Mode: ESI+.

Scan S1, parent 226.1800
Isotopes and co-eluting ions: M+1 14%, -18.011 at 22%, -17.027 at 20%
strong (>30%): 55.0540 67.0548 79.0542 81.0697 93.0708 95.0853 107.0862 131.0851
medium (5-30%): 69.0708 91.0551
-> Ion formula C13H24NO2+; adduct and structure open. tR 30 s.
Peak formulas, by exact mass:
- 55.0540 C4H7+ (loss of C9H17NO2)
- 67.0548 C5H7+ (loss of C8H17NO2)
- 69.0708 C5H9+ (loss of C8H15NO2)
- 79.0542 C6H7+ (loss of C7H17NO2)
- 81.0697 C6H9+ (loss of C7H15NO2)
- 91.0551 C7H7+ (loss of C6H17NO2)
- 93.0708 C7H9+ (loss of C6H15NO2)
- 95.0853 C7H11+ (loss of C6H13NO2)
- 107.0862 C8H11+ (loss of C5H13NO2)
- 131.0851 C10H11+ (loss of C3H13NO2)

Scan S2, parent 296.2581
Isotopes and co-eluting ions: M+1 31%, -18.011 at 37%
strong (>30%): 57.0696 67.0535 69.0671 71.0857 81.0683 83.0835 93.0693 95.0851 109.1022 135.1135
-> Ion formula C18H34NO2+; adduct and structure open. tR 32 s.
Peak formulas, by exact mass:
- 57.0696 C4H9+
- 67.0535 C5H7+
- 71.0857 C5H11+
- 81.0683 C6H9+
- 93.0693 C7H9+
- 95.0851 C7H11+
- 109.1022 C8H13+ (loss of C10H21NO2)

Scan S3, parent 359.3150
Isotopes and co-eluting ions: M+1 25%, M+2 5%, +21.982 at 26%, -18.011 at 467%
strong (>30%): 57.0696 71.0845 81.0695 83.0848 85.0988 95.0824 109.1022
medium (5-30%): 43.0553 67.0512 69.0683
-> Lipid MG 18:0 (C21H42O4, [M+H]+), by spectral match. The spectrum gives chain length, not branching or attachment site. (monoacylglycerol). tR 32 s.
Peak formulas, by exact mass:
- 57.0696 C4H9+
- 69.0683 C5H9+
- 71.0845 C5H11+
- 81.0695 C6H9+
- 83.0848 C6H11+
- 109.1022 C8H13+

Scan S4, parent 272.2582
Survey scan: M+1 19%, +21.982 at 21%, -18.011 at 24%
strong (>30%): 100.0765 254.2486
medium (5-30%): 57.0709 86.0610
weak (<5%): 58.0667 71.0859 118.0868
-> Ion formula C16H34NO2+; adduct and structure open. tR 33 s.
Peak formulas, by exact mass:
- 57.0709 C4H9+
- 71.0859 C5H11+
- 86.0610 C4H8NO+ (loss of C12H26O)
- 100.0765 C5H10NO+ (loss of C11H24O)
- 118.0868 C5H12NO2+ (loss of C11H22)
- 254.2486 C16H32NO+ (loss of H2O)

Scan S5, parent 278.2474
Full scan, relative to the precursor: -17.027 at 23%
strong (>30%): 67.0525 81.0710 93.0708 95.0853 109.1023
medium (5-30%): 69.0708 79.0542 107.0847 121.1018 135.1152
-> Ion formula C18H32NO+; adduct and structure open. Class: Fatty Acyls. tR 33 s.
Peak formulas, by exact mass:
- 69.0708 C5H9+
- 79.0542 C6H7+ (loss of C12H25NO)
- 81.0710 C6H9+ (loss of C12H23NO)
- 93.0708 C7H9+ (loss of C11H23NO)
- 95.0853 C7H11+ (loss of C11H21NO)
- 107.0847 C8H11+ (loss of C10H21NO)
- 109.1023 C8H13+ (loss of C10H19NO)
- 121.1018 C9H13+ (loss of C9H19NO)
- 135.1152 C10H15+ (loss of C8H17NO)

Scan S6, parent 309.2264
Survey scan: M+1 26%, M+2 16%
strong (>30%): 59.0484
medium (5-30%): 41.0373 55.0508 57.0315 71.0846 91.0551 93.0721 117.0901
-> C15H33O6+; most likely C15H32O6 as [M+H]+. No structure assigned. Class: Organooxygen compounds. tR 34 s.
Peak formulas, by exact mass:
- 41.0373 C3H5+
- 59.0484 C3H7O+
- 71.0846 C5H11+
- 91.0551 C7H7+
- 117.0901 C6H13O2+ (loss of C9H20O4)
Candidates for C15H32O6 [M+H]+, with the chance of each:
- PPG (5), CC(O)COC(C)COC(C)COC(C)COC(C)CO (28%)
- CC(O)COCC(C)OC(C)COCC(C)OC(C)CO (8%)
- CC(O)COC(C)COCC(C)OCC(C)OCC(C)O (4%)
- OCCCOCCCOCCCOCCCOCCCO (3%)
- none of these (57%)

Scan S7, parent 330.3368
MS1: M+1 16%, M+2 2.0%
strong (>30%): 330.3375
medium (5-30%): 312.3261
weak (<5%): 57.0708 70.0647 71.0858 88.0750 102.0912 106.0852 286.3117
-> Level 3: related to the [M+H]+ ion of Lauryldiethanolamine, CCCCCCCCCCCCN(CCO)CCO, with +C4H8 (+56.0626 Da). Formula C20H43NO2, [M+H]+. Most simply C4H8 more (longer chain), position undetermined. Treat the relationship as a lead only. tR 37 s.
Peak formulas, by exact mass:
- 57.0708 C4H9+
- 70.0647 C4H8N+
- 71.0858 C5H11+
- 88.0750 C4H10NO+
- 102.0912 C5H12NO+
- 106.0852 C4H12NO2+
- 286.3117 C18H40NO+ (loss of C2H4O)
- 312.3261 C20H42NO+ (loss of H2O)
- 330.3375 C20H44NO2+ precursor

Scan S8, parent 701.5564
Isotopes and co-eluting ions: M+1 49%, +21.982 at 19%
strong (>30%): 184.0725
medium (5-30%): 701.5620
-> Fragments are those of a sphingomyelin. Mass fits SM 34:2;O2, C39H77N2O6P, as [M+H]+. tR 39 s.
Peak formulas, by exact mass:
- 184.0725 C5H15NO4P+
- 701.5620 C39H78N2O6P+ precursor

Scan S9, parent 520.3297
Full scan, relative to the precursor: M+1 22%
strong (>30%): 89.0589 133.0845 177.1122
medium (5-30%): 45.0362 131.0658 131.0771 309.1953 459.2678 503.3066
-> C22H46O12, [M+NH4]+: undecaethylene glycol or an isomer (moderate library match). OCCOCCOCCOCCOCCOCCOCCOCCOCCOCCOCCO. tR 40 s.
Peak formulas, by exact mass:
- 89.0589 C4H9O2+
- 133.0845 C6H13O3+
- 177.1122 C8H17O4+
- 503.3066 C22H47O12+ (loss of NH3)

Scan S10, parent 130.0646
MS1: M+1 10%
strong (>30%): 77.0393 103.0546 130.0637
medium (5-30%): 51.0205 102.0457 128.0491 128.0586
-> Ion formula C9H8N+; adduct and structure open. tR 44 s.
Peak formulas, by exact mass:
- 77.0393 C6H5+ (loss of C3H3N)
- 103.0546 C8H7+ (loss of HCN)

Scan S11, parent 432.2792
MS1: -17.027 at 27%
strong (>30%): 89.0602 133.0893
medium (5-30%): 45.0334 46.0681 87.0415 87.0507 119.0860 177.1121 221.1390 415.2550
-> Ion formula C18H42NO10+; adduct and structure open. Class: Organooxygen compounds. tR 45 s.
Peak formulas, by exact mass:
- 45.0334 C2H5O+
- 89.0602 C4H9O2+
- 119.0860 C9H11+
- 177.1121 C8H17O4+
- 221.1390 C10H21O5+
- 415.2550 C18H39O10+ (loss of NH3)

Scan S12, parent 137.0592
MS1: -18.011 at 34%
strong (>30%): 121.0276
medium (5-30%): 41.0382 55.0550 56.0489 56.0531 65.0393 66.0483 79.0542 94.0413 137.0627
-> Ion formula C8H9O2+; adduct and structure open. May be an in-source fragment. tR 45 s.
Peak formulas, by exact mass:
- 41.0382 C3H5+ (loss of C5H4O2)
- 55.0550 C4H7+ (loss of C4H2O2)
- 65.0393 C5H5+ (loss of C3H4O2)
- 79.0542 C6H7+ (loss of C2H2O2)
- 121.0276 C7H5O2+ (loss of CH4)

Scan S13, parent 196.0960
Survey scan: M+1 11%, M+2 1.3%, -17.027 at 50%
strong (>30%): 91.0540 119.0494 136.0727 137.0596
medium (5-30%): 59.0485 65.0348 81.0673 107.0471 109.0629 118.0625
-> Level 2: Tyrosine methyl ester | C10H13NO3 | [M+H]+ | COC(=O)C(N)Cc1ccc(O)cc1 No standard was run, so an isomer is possible. tR 46 s.
Peak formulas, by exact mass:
- 91.0540 C7H7+ benzyl/tropylium
- 119.0494 C8H7O+ (loss of C2H7NO2)
- 137.0596 C8H9O2+ (loss of C2H5NO)

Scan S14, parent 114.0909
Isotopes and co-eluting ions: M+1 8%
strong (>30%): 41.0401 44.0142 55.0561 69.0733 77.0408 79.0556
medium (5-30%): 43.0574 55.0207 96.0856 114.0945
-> Level 2: Caprolactam | C6H11NO | [M+H]+ | O=C1CCCCCN1. Belongs to Organoheterocyclic compounds > Lactams. tR 47 s.
Peak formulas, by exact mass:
- 44.0142 CH2NO+ (loss of C5H10)
- 79.0556 C6H7+ (loss of H2O + NH3)

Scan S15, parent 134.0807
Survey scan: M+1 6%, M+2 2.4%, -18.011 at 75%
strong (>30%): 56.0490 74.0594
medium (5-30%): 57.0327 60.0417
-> C5H12NO3+; most likely C5H11NO3 as [M+H]+. No structure assigned. Class: Carboxylic acids and derivatives. tR 50 s.
Peak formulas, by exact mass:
- 56.0490 C3H6N+ (loss of C2H6O3)
- 57.0327 C3H5O+ (loss of C2H7NO2)
- 74.0594 C3H8NO+ (loss of C2H4O2)
Candidates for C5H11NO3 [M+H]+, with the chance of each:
- methyl (2S,3S)-2-amino-3-hydroxybutanoate, COC(=O)C(N)C(C)O (19%)
- N-(1,1-dihydroxypropan-2-yl)acetamide, CC(=O)NC(C)C(O)O (15%)
- none of these (66%)

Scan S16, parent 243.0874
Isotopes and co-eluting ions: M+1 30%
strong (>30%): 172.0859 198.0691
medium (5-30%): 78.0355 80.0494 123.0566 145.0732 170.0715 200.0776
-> Putatively lumichrome (C12H10N4O2, [M+H]+): Cc1cc2nc3[nH]c(=O)[nH]c(=O)c3nc2cc1C A positional isomer or stereoisomer could give the same spectrum. tR 59 s.
Peak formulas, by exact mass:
- 170.0715 C10H8N3+ (loss of C2H3NO2)
- 172.0859 C10H10N3+ (loss of C2HNO2)

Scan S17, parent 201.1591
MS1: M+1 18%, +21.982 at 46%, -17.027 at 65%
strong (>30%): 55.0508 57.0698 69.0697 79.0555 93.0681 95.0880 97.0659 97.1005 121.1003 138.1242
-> C10H21N2O2+; most likely C10H20N2O2 as [M+H]+. No structure assigned. Class: Fatty Acyls. tR 62 s.
Peak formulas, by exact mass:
- 57.0698 C4H9+ (loss of C6H12N2O2)
- 69.0697 C5H9+ (loss of C5H12N2O2)
- 79.0555 C6H7+ (loss of C4H14N2O2)
- 97.0659 C6H9O+ (loss of C4H12N2O)
- 97.1005 C7H13+ (loss of C3H8N2O2)
- 121.1003 C9H13+ (loss of CH8N2O2)
Candidates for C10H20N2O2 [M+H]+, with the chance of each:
- decanediamide, NC(=O)CCCCCCCCC(N)=O (48%)
- none of these (52%)

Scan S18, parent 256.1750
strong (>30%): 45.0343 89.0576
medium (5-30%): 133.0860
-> C10H26NO6+; most likely C10H22O6 as [M+NH4]+. No structure assigned. Class: Organooxygen compounds. tR 62 s.
Peak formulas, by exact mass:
- 45.0343 C2H5O+
- 133.0860 C6H13O3+ (loss of C4H13NO3)
Candidates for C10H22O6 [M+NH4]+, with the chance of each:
- pentaethylene glycol, OCCOCCOCCOCCOCCO (16%)
- none of these (84%)

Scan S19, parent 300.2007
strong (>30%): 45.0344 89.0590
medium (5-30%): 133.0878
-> Best structure, with high confidence: Hexaethylene glycol, OCCOCCOCCOCCOCCOCCO (C12H26O7, [M+NH4]+). tR 64 s.
Peak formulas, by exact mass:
- 45.0344 C2H5O+
- 89.0590 C4H9O2+
Candidates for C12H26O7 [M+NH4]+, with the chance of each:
- Hexaethylene glycol, OCCOCCOCCOCCOCCOCCO (91%)
- none of these (9%)

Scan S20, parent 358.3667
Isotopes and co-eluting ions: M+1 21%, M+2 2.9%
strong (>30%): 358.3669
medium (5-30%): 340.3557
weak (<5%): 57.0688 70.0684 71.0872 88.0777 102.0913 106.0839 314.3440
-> Ion formula C22H48NO2+; adduct and structure open. tR 65 s.
Peak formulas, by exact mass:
- 57.0688 C4H9+
- 314.3440 C20H44NO+ (loss of C2H4O)
- 340.3557 C22H46NO+ (loss of H2O)
- 358.3669 C22H48NO2+ precursor

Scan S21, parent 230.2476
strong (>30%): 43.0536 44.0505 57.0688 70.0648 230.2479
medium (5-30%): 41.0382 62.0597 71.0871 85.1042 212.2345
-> Ion formula C14H32NO+; adduct and structure open. Class: Organonitrogen compounds. tR 74 s.
Peak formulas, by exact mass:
- 41.0382 C3H5+ (loss of C11H27NO)
- 43.0536 C3H7+ (loss of C11H25NO)
- 44.0505 C2H6N+ (loss of C12H26O)
- 57.0688 C4H9+ (loss of C10H23NO)
- 62.0597 C2H8NO+ (loss of C12H24)
- 70.0648 C4H8N+ (loss of C10H24O)
- 230.2479 C14H32NO+ precursor

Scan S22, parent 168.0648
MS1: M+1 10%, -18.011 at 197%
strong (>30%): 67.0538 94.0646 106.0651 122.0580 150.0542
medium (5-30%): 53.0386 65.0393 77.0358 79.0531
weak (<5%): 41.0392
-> C8H10NO3+; most likely C8H9NO3 as [M+H]+. No structure assigned. Class: Pyridines and derivatives. tR 88 s.
Peak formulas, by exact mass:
- 41.0392 C3H5+ (loss of C5H5NO3)
- 53.0386 C4H5+ (loss of C4H5NO3)
- 65.0393 C5H5+ (loss of C3H5NO3)
- 67.0538 C5H7+ (loss of C3H3NO3)
- 79.0531 C6H7+ (loss of C2H3NO3)
- 94.0646 C6H8N+ (loss of C2H2O3)
- 106.0651 C7H8N+ (loss of CH2O3)
- 150.0542 C8H8NO2+ (loss of H2O)
Candidates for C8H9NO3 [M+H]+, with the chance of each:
- Pyridoxal, Cc1ncc(CO)c(C=O)c1O (14%)
- none of these (86%)

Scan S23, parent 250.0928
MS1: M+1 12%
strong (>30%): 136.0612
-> Ion formula C10H12N5O3+; adduct and structure open. tR 95 s.
Peak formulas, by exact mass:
- 136.0612 C5H6N5+ (loss of C5H6O3)
Candidates, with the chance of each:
- Adenosine, Nc1ncnc2c1ncn2C1OC(CO)C(O)C1O as [M+H-H2O]+ (30%)
- Nc1ncnc2c1ncn2C1OC(CO)=CC1O as [M+H]+ (7%)
- 5-(6-aminopurin-9-yl)-3-hydroxyoxolane-2-carbaldehyde, Nc1ncnc2c1ncn2C1CC(O)C(C=O)O1 as [M+H]+ (5%)
- none of these (58%)

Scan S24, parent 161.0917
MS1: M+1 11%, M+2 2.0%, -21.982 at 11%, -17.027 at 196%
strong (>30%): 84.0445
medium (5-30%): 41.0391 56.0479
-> C6H13N2O3+; most likely C6H12N2O3 as [M+H]+. No structure assigned. tR 99 s.
Peak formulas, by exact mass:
- 41.0391 C3H5+ (loss of C3H8N2O3)
- 56.0479 C3H6N+ (loss of C3H7NO3)
- 84.0445 C4H6NO+ (loss of C2H7NO2)
Candidates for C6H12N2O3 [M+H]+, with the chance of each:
- Methyl 2,5-diamino-5-oxopentanoate, COC(=O)C(N)CCC(N)=O (12%)
- none of these (88%)

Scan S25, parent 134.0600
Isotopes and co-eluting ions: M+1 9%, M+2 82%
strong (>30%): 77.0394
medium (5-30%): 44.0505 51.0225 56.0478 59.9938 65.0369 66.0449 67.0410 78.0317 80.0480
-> Ion formula C8H8NO+; adduct and structure open. May be an in-source fragment. tR 104 s.
Peak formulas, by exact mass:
- 51.0225 C4H3+ (loss of C4H5NO)
- 77.0394 C6H5+ (loss of C2H3NO)
- 80.0480 C5H6N+ (loss of C3H2O)

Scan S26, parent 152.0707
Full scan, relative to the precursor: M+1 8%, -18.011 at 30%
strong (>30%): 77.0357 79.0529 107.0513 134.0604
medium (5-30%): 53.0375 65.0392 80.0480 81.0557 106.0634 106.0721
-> Ion formula C8H10NO2+; adduct and structure open. tR 104 s.
Peak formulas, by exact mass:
- 53.0375 C4H5+ (loss of C4H5NO2)
- 65.0392 C5H5+ (loss of C3H5NO2)
- 79.0529 C6H7+ (loss of C2H3NO2)
- 80.0480 C5H6N+ (loss of C3H4O2)
- 134.0604 C8H8NO+ (loss of H2O)

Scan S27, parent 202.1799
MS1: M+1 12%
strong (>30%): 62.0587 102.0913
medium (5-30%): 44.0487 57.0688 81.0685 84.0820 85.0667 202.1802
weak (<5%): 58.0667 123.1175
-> Putatively 4-Hydroxy-1-(2-hydroxyethyl)-2,2,6,6-tetramethylpiperidine (C11H23NO2, [M+H]+): CC1(C)CC(O)CC(C)(C)N1CCO A positional isomer or stereoisomer could give the same spectrum. tR 112 s.
Peak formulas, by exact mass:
- 44.0487 C2H6N+ (loss of C9H18O2)
- 57.0688 C4H9+ (loss of C7H15NO2)
- 62.0587 C2H8NO+ (loss of C9H16O)
- 81.0685 C6H9+ (loss of C5H15NO2)
- 84.0820 C5H10N+ tetrahydropyridinium (piperidine type)
- 102.0913 C5H12NO+ (loss of C6H12O)
- 123.1175 C9H15+ (loss of C2H9NO2)
- 202.1802 C11H24NO2+ precursor

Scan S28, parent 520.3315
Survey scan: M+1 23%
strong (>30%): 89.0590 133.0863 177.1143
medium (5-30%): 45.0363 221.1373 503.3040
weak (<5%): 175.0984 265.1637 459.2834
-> Ion formula C22H50NO12+; adduct and structure open. tR 115 s.
Peak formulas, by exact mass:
- 89.0590 C4H9O2+
- 133.0863 C6H13O3+
- 221.1373 C10H21O5+
- 265.1637 C12H25O6+
- 459.2834 C20H43O11+ (loss of C2H7NO)
- 503.3040 C22H47O12+ (loss of NH3)

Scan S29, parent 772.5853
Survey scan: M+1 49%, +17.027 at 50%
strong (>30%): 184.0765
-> C43H83NO8P+; most likely C43H82NO8P as [M+H]+. No structure assigned. Class: Glycerophospholipids. tR 120 s.
Peak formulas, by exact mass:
- 184.0765 C12H10NO+

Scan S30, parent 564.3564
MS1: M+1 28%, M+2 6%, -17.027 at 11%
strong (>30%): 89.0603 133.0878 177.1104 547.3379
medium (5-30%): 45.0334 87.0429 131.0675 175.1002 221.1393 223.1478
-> Ion formula C24H54NO13+; adduct and structure open. tR 122 s.
Peak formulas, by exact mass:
- 45.0334 C2H5O+
- 87.0429 C4H7O2+
- 89.0603 C4H9O2+
- 177.1104 C8H17O4+
- 221.1393 C10H21O5+
- 223.1478 C17H19+

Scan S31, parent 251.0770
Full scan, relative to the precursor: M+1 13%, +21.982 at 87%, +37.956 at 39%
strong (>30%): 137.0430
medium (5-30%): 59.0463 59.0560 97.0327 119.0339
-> C10H11N4O4+; most likely C10H10N4O4 as [M+H]+. No structure assigned. tR 125 s.
Candidates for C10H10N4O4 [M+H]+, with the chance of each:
- O=c1[nH]cnc2c1ncn2C1OC(CO)=CC1O (7%)
- O=c1[nH]cnc2c1ncn2C1C=C(O)C(CO)O1 (in silico) (4%)
- none of these (89%)

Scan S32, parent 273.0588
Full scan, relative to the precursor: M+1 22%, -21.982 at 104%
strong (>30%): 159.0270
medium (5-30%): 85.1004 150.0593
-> C10H10N4NaO4+; most likely C10H10N4O4 as [M+Na]+. No structure assigned. Another ion of the same compound would help confirm this. tR 128 s.
Peak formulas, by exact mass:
- 159.0270 C5H4N4NaO+ (loss of C5H6O3)

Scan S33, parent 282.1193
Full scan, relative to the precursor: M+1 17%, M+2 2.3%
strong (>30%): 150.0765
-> Ion formula C11H16N5O4+; adduct and structure open. tR 131 s.

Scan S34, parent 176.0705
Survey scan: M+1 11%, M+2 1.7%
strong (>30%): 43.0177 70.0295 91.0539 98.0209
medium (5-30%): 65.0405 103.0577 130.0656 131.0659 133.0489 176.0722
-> Ion formula C10H10NO2+; adduct and structure open. May be an in-source fragment. tR 133 s.
Peak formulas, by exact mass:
- 43.0177 C2H3O+ (loss of C8H7NO)
- 70.0295 C3H4NO+ (loss of C7H6O)
- 91.0539 C7H7+ (loss of C3H3NO2)
- 130.0656 C9H8N+ (loss of CH2O2)
- 176.0722 C10H10NO2+ precursor

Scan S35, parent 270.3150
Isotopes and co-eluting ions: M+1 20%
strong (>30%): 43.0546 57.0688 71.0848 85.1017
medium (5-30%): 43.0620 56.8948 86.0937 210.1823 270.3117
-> Ion formula C18H40N+; adduct and structure open. Class: Organonitrogen compounds. tR 136 s.
Peak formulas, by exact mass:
- 43.0546 C3H7+
- 57.0688 C4H9+
- 71.0848 C5H11+ (loss of C13H29N)
- 85.1017 C6H13+ (loss of C12H27N)

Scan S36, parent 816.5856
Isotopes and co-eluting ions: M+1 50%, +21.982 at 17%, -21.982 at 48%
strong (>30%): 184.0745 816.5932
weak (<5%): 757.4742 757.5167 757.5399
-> Ion formula C46H84NNaO7P+; adduct and structure open. Class: Glycerophospholipids. Another ion of the same compound would help confirm this. tR 137 s.
Peak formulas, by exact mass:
- 757.5167 C43H75NaO7P+ (loss of C3H9N)
- 816.5932 C46H84NNaO7P+ precursor

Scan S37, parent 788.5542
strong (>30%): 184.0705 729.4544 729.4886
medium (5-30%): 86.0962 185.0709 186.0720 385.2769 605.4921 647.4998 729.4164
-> Ion formula C44H80NNaO7P+; adduct and structure open. Class: Glycerophospholipids. Another ion of the same compound would help confirm this. tR 139 s.
Peak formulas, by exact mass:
- 86.0962 C5H12N+
- 729.4886 C41H71NaO7P+ (loss of C3H9N)

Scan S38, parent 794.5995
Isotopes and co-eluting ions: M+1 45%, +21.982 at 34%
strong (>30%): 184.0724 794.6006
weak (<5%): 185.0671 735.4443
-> C46H85NO7P+; most likely C46H84NO7P as [M+H]+. No structure assigned. tR 140 s.
Peak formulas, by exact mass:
- 184.0724 C5H15NO4P+
- 794.6006 C46H85NO7P+ precursor

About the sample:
Organism: Homo sapiens
Instrument: ABI Sciex 6600 TripleTOF
Material: Cultured cells
Strain: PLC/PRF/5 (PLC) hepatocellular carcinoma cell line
Genotype: circLARP2 knockout
Sample: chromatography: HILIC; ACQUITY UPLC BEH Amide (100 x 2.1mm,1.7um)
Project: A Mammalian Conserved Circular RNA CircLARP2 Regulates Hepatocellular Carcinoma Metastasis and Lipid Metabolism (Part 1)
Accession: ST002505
